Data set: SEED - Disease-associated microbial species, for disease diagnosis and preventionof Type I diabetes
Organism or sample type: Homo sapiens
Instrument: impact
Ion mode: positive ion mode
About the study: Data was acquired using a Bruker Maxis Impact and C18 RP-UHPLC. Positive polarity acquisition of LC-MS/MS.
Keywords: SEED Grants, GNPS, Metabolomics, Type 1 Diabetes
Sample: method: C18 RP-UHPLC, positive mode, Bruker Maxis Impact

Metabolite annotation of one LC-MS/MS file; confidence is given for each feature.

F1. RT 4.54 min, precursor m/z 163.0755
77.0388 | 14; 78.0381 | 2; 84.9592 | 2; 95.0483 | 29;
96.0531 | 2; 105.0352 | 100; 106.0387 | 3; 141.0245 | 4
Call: The ion is C10H11O2+.
Assigned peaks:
- 105.0352 = C7H5O+ loss of C3H6O
- 95.0483 = C6H7O+ loss of C4H4O
- 77.0388 = C6H5+ loss of C4H6O2
Structure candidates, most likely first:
- 0.30 Benzoylacetone, CC(=O)CC(=O)c1ccccc1 as [M+H]+
- 0.05 2-hydroxypropyl benzoate, CC(O)COC(=O)c1ccccc1 as [M+H-H2O]+
- 0.04 Allyl benzoate, C=CCOC(=O)c1ccccc1 as [M+H]+
- 0.61 none of these

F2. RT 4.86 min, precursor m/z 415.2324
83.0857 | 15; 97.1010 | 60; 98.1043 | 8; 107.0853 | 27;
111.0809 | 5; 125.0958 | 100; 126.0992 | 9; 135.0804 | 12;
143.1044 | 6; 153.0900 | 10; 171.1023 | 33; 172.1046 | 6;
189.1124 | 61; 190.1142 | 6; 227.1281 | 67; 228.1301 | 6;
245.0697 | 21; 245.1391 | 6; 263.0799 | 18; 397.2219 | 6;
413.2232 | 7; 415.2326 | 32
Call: The ion is C21H35O8+.
Assigned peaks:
- 415.2326 = precursor
- 397.2219 = C21H33O7+ loss of H2O
- 245.1391 = C12H21O5+
- 227.1281 = C12H19O4+
- 189.1124 = C9H17O4+
- 171.1023 = C9H15O3+
- 153.0900 = C9H13O2+
- 135.0804 = C9H11O+
- 125.0958 = C8H13O+
- 111.0809 = C7H11O+
- 107.0853 = C8H11+
- 97.1010 = C7H13+
- 83.0857 = C6H11+

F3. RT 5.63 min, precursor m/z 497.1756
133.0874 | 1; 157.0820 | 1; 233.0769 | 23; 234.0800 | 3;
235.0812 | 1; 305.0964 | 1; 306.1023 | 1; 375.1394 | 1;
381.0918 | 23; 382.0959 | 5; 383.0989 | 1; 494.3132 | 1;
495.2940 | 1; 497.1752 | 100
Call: Ion C25H30NaO9+, likely [M+Na]+ of C25H30O9; structure open.
Assigned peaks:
- 497.1752 = precursor
- 381.0918 = C19H18NaO7+
- 305.0964 = C14H18NaO6+
- 233.0769 = C11H14NaO4+
- 157.0820 = C6H14NaO3+

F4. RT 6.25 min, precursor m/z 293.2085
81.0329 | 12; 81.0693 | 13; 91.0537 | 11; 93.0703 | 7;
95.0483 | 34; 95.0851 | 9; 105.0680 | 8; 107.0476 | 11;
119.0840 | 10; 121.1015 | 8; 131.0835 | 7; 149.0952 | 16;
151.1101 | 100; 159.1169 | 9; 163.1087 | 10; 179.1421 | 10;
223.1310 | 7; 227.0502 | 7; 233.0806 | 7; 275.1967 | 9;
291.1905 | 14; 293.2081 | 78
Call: The ion is C18H29O3+.
Assigned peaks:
- 293.2081 = precursor
- 223.1310 = C13H19O3+ loss of C5H10
- 179.1421 = C12H19O+
- 159.1169 = C12H15+
- 151.1101 = C10H15O+
- 149.0952 = C10H13O+
- 121.1015 = C9H13+
- 119.0840 = C9H11+
- 107.0476 = C7H7O+
- 95.0851 = C7H11+
- 95.0483 = C6H7O+
- 93.0703 = C7H9+
- 91.0537 = C7H7+
- 81.0693 = C6H9+
- 81.0329 = C5H5O+

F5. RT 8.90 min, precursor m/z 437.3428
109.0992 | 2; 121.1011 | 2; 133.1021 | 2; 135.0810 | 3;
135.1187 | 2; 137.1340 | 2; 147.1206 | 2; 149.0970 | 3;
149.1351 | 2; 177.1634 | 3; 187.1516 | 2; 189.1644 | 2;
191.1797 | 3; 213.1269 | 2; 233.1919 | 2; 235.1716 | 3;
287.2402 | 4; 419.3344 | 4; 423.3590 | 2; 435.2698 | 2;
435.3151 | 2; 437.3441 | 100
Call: The ion is C30H45O2+. Class: Prenol lipids.
Assigned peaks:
- 437.3441 = precursor
- 419.3344 = C30H43O+ loss of H2O
- 287.2402 = C20H31O+
- 235.1716 = C15H23O2+
- 233.1919 = C16H25O+
- 213.1269 = C15H17O+
- 191.1797 = C14H23+
- 189.1644 = C14H21+
- 177.1634 = C13H21+
- 149.0970 = C10H13O+
- 137.1340 = C10H17+
- 135.1187 = C10H15+
- 135.0810 = C9H11O+
- 133.1021 = C10H13+
- 121.1011 = C9H13+
Structure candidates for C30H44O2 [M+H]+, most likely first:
- 0.12 CC1CCC2(C)CCC3(C)C(=CC(=O)C4C5(C)C=CC(=O)C(C)(C)C5CCC43C)C2C1C (in silico)
- 0.09 CC1(C)CCC2(C)CCC3(C)C(=CC(=O)C4C5(C)C=CC(=O)C(C)(C)C5CCC43C)C2C1 (in silico)
- 0.79 none of these

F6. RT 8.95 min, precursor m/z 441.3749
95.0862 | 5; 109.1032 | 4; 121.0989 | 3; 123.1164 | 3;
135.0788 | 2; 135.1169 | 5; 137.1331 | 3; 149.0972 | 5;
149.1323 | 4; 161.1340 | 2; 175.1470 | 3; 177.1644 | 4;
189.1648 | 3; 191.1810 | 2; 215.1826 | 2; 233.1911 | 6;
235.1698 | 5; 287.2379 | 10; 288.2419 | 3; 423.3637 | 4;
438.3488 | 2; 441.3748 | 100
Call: Level 3: C30H48O2 | [M+H]+ | 11-oxo-alpha-amyrin or isomer | CC1CCC2(C)CCC3(C)C(=CC(=O)C4C5(C)CCC(O)C(C)(C)C5CCC43C)C2C1C.
Assigned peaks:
- 441.3748 = precursor
- 423.3637 = C30H47O+ loss of H2O
- 287.2379 = C20H31O+
- 235.1698 = C15H23O2+
- 233.1911 = C16H25O+
- 191.1810 = C14H23+
- 189.1648 = C14H21+
- 177.1644 = C13H21+
- 175.1470 = C13H19+
- 161.1340 = C12H17+
- 149.1323 = C11H17+
- 149.0972 = C10H13O+
- 137.1331 = C10H17+
- 135.1169 = C10H15+
- 135.0788 = C9H11O+
- 123.1164 = C9H15+
- 109.1032 = C8H13+
- 95.0862 = C7H11+
